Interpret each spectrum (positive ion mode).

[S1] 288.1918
86.0965, 0.45 = C5H12N+
116.0714, 0.05 = C5H10NO2+
118.0869, 0.13 = C5H12NO2+
171.1120, 0.73 = C8H15N2O2+
172.1171, 0.05
175.1064, 0.29 = C7H15N2O3+
243.1686, 0.07 = C12H23N2O3+
270.1768, 0.06
288.1900, 1.00 = C13H26N3O4+ (precursor)
Annotation: Ion C13H26N3O4+, likely [M+H]+ of C13H25N3O4; structure open. Likely class: Polypeptides. Confidence 0.95. Retention 2.2 min.
Possible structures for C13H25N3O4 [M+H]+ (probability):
0.27 Leu-Gly-Val, CC(C)CC(N)C(=O)NCC(=O)NC(C(=O)O)C(C)C
0.17 Ile-Gly-Val, CCC(C)C(N)C(=O)NCC(=O)NC(C(=O)O)C(C)C
0.56 none of these

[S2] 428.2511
130.0421, 0.04
130.1030, 0.06
227.0993, 0.04
244.1320, 1.00
245.1303, 0.12
270.1434, 0.04 = C12H20N3O4+
283.1944, 0.04 = C10H27N4O5+
293.9230, 0.05
399.8130, 0.05
419.1922, 0.04
428.2529, 0.25 = C19H34N5O6+ (precursor)
Annotation: Ion C19H34N5O6+, likely [M+H]+ of C19H33N5O6; structure open. Likely class: Polypeptides. Confidence 0.93. Retention 1.8 min.
Possible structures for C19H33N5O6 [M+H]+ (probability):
0.14 CCC(C)C(NC(=O)C(C)N)C(=O)N1CCCC1C(=O)NC(CCC(N)=O)C(=O)O (in silico)
0.09 CC(C)CC(NC(=O)C(C)N)C(=O)N1CCCC1C(=O)NC(CCC(N)=O)C(=O)O (in silico)
0.77 none of these

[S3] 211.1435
86.0976, 0.01 = C5H12N+
127.9111, 0.01
146.9841, 0.02
166.1248, 0.02
183.1485, 0.10 = C10H19N2O+
193.0189, 0.01
211.1436, 1.00 = C11H19N2O2+ (precursor)
Annotation: Ion C11H19N2O2+, likely [M+H]+ of C11H18N2O2; structure open. Confidence 0.95. Retention 2.5 min.
Possible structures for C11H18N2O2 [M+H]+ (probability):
0.30 Cyclo(proline-leucine), CC(C)CC1NC(=O)C2CCCN2C1=O
0.70 none of these

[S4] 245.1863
86.0967, 0.48 = C5H12N+
129.1025, 0.10 = C6H13N2O+
130.0708, 0.06
132.0956, 0.06
199.1795, 0.10 = C11H23N2O+
202.9778, 0.09
209.1602, 0.06
213.0661, 0.06
213.0924, 0.07
245.1857, 1.00 = C12H25N2O3+ (precursor)
Annotation: Ion C12H25N2O3+, likely [M+H]+ of C12H24N2O3; structure open. Confidence 0.90. Retention 2.2 min.
Possible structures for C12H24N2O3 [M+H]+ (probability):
0.11 H-Leu-Ile-OH, CCC(C)C(NC(=O)C(N)CC(C)C)C(=O)O
0.08 Leucylleucine, CC(C)CC(N)C(=O)NC(CC(C)C)C(=O)O
0.03 H-Ile-Leu-OH, CCC(C)C(N)C(=O)NC(CC(C)C)C(=O)O
0.78 none of these

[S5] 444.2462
130.0481, 0.12
147.0807, 0.09 = C10H11O+
173.1324, 0.20 = C13H17+
184.1089, 0.15
185.1660, 0.19 = C10H21N2O+
229.1219, 0.10 = C15H17O2+
230.0830, 0.12
230.1104, 0.88
231.1163, 0.21
244.0862, 0.09
244.1272, 1.00 = C10H18N3O4+
245.1305, 0.26
251.1459, 0.13 = C11H23O6+
254.8510, 0.14
300.0583, 0.10
337.1071, 0.12
361.0485, 0.10
442.2593, 0.19
Annotation: Ion C19H34N5O7+, likely [M+H]+ of C19H33N5O7; structure open. Confidence 0.91. Retention 1.7 min.
Possible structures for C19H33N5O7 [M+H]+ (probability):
0.09 CCC(C)C(NC(=O)C(N)CO)C(=O)N1CCCC1C(=O)NC(CCC(N)=O)C(=O)O (in silico)
0.06 CC(C)CC(NC(=O)C(N)CO)C(=O)N1CCCC1C(=O)NC(CCC(N)=O)C(=O)O (in silico)
0.85 none of these

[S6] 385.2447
155.0804, 0.04 = C7H11N2O2+
215.1391, 1.00 = C10H19N2O3+
216.1433, 0.14
217.1203, 0.05
266.1231, 0.04
268.1589, 0.05
272.1613, 0.25
339.2394, 0.05 = C17H31N4O3+
385.2440, 0.90 = C18H33N4O5+ (precursor)
Annotation: Ion C18H33N4O5+, likely [M+H]+ of C18H32N4O5; structure open. Confidence 0.94. Retention 2.3 min.

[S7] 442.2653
86.0969, 0.07 = C5H12N+
133.0623, 0.06
173.1243, 0.06
185.1638, 0.11 = C10H21N2O+
186.1714, 0.08 = C8H20N5+
213.0831, 0.18 = C4H13N4O6+
227.0925, 0.04
230.1158, 1.00 = C14H16NO2+
231.1189, 0.06
244.1290, 0.79 = C10H18N3O4+
245.1321, 0.04
298.1764, 0.05
359.1201, 0.04
391.0444, 0.06
442.2626, 0.35 = C20H36N5O6+ (precursor)
Annotation: Ion C20H36N5O6+, likely [M+H]+ of C20H35N5O6; structure open. Confidence 0.95. Retention 1.7 min.
Possible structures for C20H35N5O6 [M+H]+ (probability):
0.08 CCC(C)C(N)C(=O)NC(C(=O)N1CCCC1C(=O)NC(CC(N)=O)C(=O)O)C(C)C (in silico)
0.04 CC(C)CC(N)C(=O)NC(C(=O)N1CCCC1C(=O)NC(CC(N)=O)C(=O)O)C(C)C (in silico)
0.88 none of these

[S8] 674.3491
227.1066, 0.05
233.1275, 0.11 = C13H17N2O2+
244.0860, 0.05
244.1285, 1.00
245.1338, 0.16
261.1262, 0.08 = C19H17O+
268.1621, 0.06
504.2433, 0.16
505.2358, 0.07
674.3555, 0.45 = C32H48N7O9+ (precursor)
Annotation: Ion C32H48N7O9+, likely [M+H]+ of C32H47N7O9; structure open. Confidence 0.95. Retention 2.3 min.
Possible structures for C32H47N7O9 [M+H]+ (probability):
0.12 CC(N)C(=O)NC(C(=O)N1CCCC1C(=O)NC(Cc1ccc(O)cc1)C(=O)N1CCCC1C(=O)NC(CCC(N)=O)C(=O)O)C(C)C
0.03 CCC(C)C(NC(=O)CN)C(=O)N1CCCC1C(=O)NC(Cc1ccc(O)cc1)C(=O)N1CCCC1C(=O)NC(CCC(N)=O)C(=O)O (in silico)
0.85 none of these

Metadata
Sample origin: Staphylococcus aureus
MS platform: maXis
This injection: clinical group: atopic dermatitis; material: bacterial isolate extract; extract: ethyl acetate/methanol 50/50, SPE Oasis HLB
Project: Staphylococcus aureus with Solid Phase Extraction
Keywords: metabolomics, LC-MS
Repository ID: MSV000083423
